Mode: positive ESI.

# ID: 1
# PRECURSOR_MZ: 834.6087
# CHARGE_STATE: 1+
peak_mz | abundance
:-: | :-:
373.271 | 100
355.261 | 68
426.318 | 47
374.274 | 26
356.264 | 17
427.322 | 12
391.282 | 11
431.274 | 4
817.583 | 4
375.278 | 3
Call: Ion formula C48H84NO10+; adduct and structure open. Class: Steroids and steroid derivatives. Estimated probability 0.97. Retention time: 5.4 min.
Peaks: 355.261: C24H35O2+; 373.271: C24H37O3+; 391.282: C24H39O4+; 431.274: C33H35+; 817.583: C48H81O10+ loss of NH3

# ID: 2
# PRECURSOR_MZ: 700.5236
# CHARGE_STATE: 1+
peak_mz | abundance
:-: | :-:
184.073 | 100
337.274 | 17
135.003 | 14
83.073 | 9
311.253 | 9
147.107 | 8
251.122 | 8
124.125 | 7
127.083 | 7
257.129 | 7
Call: Best ion formula, uncertain: C39H75NO7P+. Class: Glycerophospholipids. Estimated probability 0.73. Retention time: 8.1 min.
Peaks: 257.129: C13H22O3P+; 337.274: C21H37O3+

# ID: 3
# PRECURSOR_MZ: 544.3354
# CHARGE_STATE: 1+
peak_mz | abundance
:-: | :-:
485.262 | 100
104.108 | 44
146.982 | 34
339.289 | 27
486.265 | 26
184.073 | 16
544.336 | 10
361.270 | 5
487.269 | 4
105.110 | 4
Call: Ion C26H52NNaO7P+, likely [M+Na]+ of C26H52NO7P; structure open. Estimated probability 0.98. Retention time: 6.7 min.
Peaks: 104.108: C5H14NO+; 146.982: C2H5NaO4P+; 361.270: C21H38NaO3+; 485.262: C23H43NaO7P+ loss of C3H9N; 544.336: C26H52NNaO7P+ (precursor)

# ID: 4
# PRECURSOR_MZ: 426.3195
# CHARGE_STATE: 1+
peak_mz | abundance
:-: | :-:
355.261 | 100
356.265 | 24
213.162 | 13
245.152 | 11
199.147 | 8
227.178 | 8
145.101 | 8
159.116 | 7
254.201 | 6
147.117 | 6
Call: Putatively cholic acid (C24H40O5, [M+NH4]+): CC(CCC(=O)O)C1CCC2C3C(O)CC4CC(O)CCC4(C)C3CC(O)C12C Co-elutes with scan 1, which gives this ion as a fragment: possibly formed in the source. Retention time: 5.4 min.
Peaks: 145.101: C11H13+; 147.117: C11H15+; 159.116: C12H15+; 199.147: C15H19+; 213.162: C16H21+; 227.178: C17H23+; 355.261: C24H35O2+ loss of H9NO3

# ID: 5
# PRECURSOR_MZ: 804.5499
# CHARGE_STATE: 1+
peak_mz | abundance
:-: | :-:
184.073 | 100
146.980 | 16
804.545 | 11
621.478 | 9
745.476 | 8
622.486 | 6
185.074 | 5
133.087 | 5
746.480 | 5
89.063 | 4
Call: Lipid PC 38:7 (C46H78NO8P, [M+H]+); chains and positions are not fixed. Estimated probability 0.91. Retention time: 8.9 min.
Peaks: 745.476: C43H70O8P+ loss of C3H9N; 746.480: C42H69NO8P+ loss of C4H10; 804.545: C46H79NO8P+ (precursor)

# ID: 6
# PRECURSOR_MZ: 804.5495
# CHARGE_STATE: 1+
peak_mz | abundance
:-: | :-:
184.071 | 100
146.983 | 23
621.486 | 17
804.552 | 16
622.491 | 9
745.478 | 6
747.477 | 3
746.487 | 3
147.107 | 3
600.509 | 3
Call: Ion formula C46H79NO8P+; adduct and structure open. Class: Glycerophospholipids. Estimated probability 0.94. Retention time: 7.9 min.
Peaks: 146.983: C4H4O4P+; 622.491: C37H69NO4P+; 745.478: C43H70O8P+ loss of C3H9N; 804.552: C46H79NO8P+ (precursor)

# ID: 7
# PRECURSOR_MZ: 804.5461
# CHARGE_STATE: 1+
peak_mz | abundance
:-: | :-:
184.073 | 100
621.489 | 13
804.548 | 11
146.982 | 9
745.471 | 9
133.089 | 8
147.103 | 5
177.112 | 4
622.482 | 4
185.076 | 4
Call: Lipid PC 38:7 (C46H78NO8P, [M+H]+); chains and positions are not fixed. Estimated probability 0.90. Retention time: 8.9 min.
Peaks: 147.103: C7H15O3+; 804.548: C46H79NO8P+ (precursor)

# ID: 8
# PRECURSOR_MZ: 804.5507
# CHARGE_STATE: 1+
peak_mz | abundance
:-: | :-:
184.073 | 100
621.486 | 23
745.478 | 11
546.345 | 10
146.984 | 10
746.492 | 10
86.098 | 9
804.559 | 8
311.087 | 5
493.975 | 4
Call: Lipid PC 38:7 (C46H78NO8P, [M+H]+); chains and positions are not fixed. Estimated probability 0.92. Retention time: 7.4 min.
Peaks: 146.984: C4H4O4P+; 745.478: C43H70O8P+ loss of C3H9N; 804.559: C46H79NO8P+ (precursor)

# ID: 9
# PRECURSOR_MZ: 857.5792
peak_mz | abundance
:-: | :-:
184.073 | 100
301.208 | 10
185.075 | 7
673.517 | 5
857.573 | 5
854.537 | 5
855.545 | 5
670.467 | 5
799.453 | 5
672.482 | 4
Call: Not annotated. Retention time: 8.7 min.

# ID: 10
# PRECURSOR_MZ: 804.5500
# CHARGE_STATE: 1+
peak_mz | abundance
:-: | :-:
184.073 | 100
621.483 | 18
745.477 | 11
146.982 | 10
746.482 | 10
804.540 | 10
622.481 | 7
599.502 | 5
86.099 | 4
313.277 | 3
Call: Lipid PC 38:7 (C46H78NO8P, [M+H]+); chains and positions are not fixed. Estimated probability 0.92. Retention time: 7.9 min.
Peaks: 599.502: C39H67O4+; 745.477: C43H70O8P+ loss of C3H9N

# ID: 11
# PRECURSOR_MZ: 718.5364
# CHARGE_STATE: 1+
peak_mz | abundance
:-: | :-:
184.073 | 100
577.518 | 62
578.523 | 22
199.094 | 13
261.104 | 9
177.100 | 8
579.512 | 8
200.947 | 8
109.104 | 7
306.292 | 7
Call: Ion formula C39H77NO8P+; adduct and structure open. Class: Glycerophospholipids. Estimated probability 0.99. Retention time: 9.6 min.
Peaks: 577.518: C37H69O4+; 579.512: C33H72O5P+

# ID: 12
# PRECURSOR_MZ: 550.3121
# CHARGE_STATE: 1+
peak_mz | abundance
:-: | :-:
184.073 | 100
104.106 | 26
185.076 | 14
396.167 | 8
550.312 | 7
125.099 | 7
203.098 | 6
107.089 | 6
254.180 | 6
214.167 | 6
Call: Ion formula C26H49NO9P+; adduct and structure open. Estimated probability 0.95. Retention time: 5.1 min.
Peaks: 104.106: C5H14NO+; 550.312: C26H49NO9P+ (precursor)

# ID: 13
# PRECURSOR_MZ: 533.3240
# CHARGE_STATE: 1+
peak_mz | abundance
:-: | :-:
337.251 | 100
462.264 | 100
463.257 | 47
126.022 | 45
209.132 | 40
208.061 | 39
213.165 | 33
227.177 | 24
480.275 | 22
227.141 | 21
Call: [M+NH4]+ of C26H45NO7S. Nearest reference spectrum Taurocholic acid, CC(CCC(=O)NCCS(=O)(=O)O)C1CCC2C3C(O)CC4CC(O)CCC4(C)C3CC(O)C12C; the fit is partial, so an isomer is as likely. Class: Lipids and lipid-like molecules > Steroids and steroid derivatives. Retention time: 5.3 min.
Peaks: 126.022: C2H8NO3S+; 208.061: C10H10NO4+; 227.177: C17H23+

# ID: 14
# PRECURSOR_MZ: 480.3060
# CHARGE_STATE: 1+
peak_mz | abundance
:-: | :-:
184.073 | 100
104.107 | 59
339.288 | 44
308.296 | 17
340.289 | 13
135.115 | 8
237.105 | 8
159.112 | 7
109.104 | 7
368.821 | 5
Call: Ion formula C23H47NO7P+; adduct and structure open. Class: Glycerophospholipids. Estimated probability 1.00. Retention time: 6.7 min.
Peaks: 104.107: C5H14NO+; 308.296: C20H38NO+; 339.288: C21H39O3+

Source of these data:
Sample origin: Mus musculus
Instrument: maXis 4G
Study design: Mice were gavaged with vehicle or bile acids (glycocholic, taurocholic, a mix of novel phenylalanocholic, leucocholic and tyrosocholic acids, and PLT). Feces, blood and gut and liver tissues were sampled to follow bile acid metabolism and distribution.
Run details: treatment: glycocholic acid gavage; extract: methanol-water (7:3); material: blood
Study: Bile acids gavage experiment
Keywords: bile acids, mice
